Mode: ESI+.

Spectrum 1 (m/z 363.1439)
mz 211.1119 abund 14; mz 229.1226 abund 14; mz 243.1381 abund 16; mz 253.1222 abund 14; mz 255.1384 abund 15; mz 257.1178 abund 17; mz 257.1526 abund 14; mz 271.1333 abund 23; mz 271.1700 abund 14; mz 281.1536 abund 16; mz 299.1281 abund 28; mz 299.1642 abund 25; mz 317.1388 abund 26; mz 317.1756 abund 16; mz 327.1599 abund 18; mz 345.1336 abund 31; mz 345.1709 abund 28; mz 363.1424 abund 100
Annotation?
C19H23O7+; most likely C19H22O7 as [M+H]+. No structure assigned. Confidence 0.90. Retention 385 s.

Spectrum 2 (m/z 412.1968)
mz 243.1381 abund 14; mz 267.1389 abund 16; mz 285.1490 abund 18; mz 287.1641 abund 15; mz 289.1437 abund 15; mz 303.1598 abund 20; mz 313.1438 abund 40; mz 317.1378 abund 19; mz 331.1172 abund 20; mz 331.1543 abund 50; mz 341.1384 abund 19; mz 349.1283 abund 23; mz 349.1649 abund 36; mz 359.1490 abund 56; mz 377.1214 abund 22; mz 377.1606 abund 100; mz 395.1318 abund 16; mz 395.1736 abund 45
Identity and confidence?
Assigned ions: 377.1606 C20H25O7+, 359.1490 C20H23O6+, 331.1543 C19H23O5+, 313.1438 C19H21O4+. C20H30NO8+; most likely C20H26O8 as [M+NH4]+. No structure assigned. Confidence 0.96. Retention 382 s.

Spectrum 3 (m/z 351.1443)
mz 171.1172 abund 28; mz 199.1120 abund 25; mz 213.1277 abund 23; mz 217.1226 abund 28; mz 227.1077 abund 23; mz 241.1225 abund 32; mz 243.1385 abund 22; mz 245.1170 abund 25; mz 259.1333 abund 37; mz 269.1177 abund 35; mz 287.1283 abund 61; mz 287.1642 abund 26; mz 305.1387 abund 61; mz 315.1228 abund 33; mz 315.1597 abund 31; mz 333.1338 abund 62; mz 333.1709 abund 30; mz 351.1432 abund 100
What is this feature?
C18H23O7+; most likely C18H22O7 as [M+H]+. No structure assigned. Confidence 0.89. Retention 383 s.

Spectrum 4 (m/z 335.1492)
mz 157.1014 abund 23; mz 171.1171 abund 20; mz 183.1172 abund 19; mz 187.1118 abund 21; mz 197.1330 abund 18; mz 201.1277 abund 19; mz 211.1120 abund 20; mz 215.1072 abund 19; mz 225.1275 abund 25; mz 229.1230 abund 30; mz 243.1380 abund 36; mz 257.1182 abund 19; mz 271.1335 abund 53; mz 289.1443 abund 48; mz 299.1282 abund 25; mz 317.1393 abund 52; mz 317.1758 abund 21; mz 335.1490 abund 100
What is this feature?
Ion formula C18H23O6+; adduct and structure open. Confidence 1.00. Retention 380 s.

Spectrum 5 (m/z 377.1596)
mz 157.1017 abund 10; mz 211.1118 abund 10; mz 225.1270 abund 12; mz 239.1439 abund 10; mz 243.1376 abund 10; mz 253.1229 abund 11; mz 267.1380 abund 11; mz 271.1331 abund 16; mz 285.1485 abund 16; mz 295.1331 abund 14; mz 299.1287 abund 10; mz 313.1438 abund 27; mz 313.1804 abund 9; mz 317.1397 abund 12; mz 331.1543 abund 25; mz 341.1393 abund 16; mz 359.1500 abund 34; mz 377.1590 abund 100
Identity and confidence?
Peaks explained: 359.1500 C20H23O6+, 331.1543 C19H23O5+, 313.1438 C19H21O4+. Ion formula C20H25O7+; adduct and structure open. Confidence 1.00. Retention 384 s.

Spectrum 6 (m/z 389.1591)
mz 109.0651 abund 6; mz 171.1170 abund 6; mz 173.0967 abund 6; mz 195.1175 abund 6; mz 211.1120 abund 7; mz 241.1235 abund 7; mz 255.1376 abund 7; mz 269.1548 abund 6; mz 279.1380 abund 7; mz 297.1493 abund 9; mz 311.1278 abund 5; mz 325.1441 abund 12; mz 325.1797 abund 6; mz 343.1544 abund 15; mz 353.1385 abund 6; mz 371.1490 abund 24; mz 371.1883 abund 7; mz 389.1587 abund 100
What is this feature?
Best ion formula, uncertain: C21H25O7+. Possibly formed in the source. Confidence 0.72. Retention 381 s.

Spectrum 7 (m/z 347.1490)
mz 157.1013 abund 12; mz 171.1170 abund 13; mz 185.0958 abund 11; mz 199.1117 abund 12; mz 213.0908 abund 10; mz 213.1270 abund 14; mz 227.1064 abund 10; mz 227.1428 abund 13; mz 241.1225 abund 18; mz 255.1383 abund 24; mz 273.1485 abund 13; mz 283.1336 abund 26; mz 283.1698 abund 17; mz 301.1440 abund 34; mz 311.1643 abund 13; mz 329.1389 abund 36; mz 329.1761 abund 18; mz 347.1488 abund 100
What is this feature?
Main product ions: 329.1389 C19H21O5+, 301.1440 C18H21O4+. Ion formula C19H23O6+; adduct and structure open. Confidence 1.00. Retention 385 s.

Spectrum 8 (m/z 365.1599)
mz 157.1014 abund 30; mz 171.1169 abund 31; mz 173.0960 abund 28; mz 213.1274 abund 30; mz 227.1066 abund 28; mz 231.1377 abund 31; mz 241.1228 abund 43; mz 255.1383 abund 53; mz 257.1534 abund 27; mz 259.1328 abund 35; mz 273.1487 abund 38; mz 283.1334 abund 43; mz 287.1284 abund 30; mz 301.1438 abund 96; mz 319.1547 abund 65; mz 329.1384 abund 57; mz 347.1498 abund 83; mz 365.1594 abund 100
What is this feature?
Fragments: 347.1498 C19H23O6+, 319.1547 C18H23O5+, 301.1438 C18H21O4+. C19H25O7+; most likely C19H24O7 as [M+H]+. No structure assigned. Confidence 0.91. Retention 381 s.

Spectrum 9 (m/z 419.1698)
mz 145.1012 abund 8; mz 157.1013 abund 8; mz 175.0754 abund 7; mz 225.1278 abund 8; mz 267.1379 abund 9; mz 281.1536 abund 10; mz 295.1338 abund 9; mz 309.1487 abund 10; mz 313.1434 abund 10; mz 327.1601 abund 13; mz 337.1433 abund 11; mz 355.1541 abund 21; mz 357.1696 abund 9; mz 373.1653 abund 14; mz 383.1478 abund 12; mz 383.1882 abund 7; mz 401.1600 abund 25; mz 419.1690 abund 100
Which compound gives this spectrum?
Ion formula C22H27O8+; adduct and structure open. Confidence 0.93. Retention 383 s.

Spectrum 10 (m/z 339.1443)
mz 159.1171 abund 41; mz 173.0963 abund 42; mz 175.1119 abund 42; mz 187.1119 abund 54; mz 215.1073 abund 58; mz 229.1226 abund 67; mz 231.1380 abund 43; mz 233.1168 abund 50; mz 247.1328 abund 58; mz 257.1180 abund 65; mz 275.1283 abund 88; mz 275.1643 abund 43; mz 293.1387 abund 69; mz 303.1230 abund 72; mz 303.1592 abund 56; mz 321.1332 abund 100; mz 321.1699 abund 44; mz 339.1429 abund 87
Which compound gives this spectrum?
Fragment formulas: 321.1332 C17H21O6+, 303.1230 C17H19O5+, 293.1387 C16H21O5+, 275.1283 C16H19O4+. C17H23O7+; most likely C17H22O7 as [M+H]+. No structure assigned. Confidence 0.97. Retention 383 s.

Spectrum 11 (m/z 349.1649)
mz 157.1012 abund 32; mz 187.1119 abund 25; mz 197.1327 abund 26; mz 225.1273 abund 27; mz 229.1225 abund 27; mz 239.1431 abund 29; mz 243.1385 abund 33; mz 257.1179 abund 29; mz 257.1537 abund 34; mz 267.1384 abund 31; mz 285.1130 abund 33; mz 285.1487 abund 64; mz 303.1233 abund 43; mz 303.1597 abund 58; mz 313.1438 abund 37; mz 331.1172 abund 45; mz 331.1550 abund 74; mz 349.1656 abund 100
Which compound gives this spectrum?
Fragment formulas: 331.1550 C19H23O5+, 285.1487 C18H21O3+. Ion formula C19H25O6+; adduct and structure open. Confidence 1.00. Retention 381 s.

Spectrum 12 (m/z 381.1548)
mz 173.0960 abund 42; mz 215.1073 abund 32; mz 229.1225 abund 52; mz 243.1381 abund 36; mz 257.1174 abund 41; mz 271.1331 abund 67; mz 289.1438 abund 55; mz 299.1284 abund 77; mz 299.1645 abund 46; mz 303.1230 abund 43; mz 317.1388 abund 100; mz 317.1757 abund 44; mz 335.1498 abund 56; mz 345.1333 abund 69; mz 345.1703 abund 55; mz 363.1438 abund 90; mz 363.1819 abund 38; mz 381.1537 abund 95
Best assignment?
C19H25O8+; most likely C19H24O8 as [M+H]+. No structure assigned. Confidence 0.97. Retention 383 s.

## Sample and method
Source given for the study: environmental samples
Acquired on: Q Exactive
Run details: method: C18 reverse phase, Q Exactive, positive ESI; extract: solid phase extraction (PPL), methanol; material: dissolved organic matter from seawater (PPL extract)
Project: Lab ETNP 2017 and 2018
Keywords: DOM, marine metabolomes
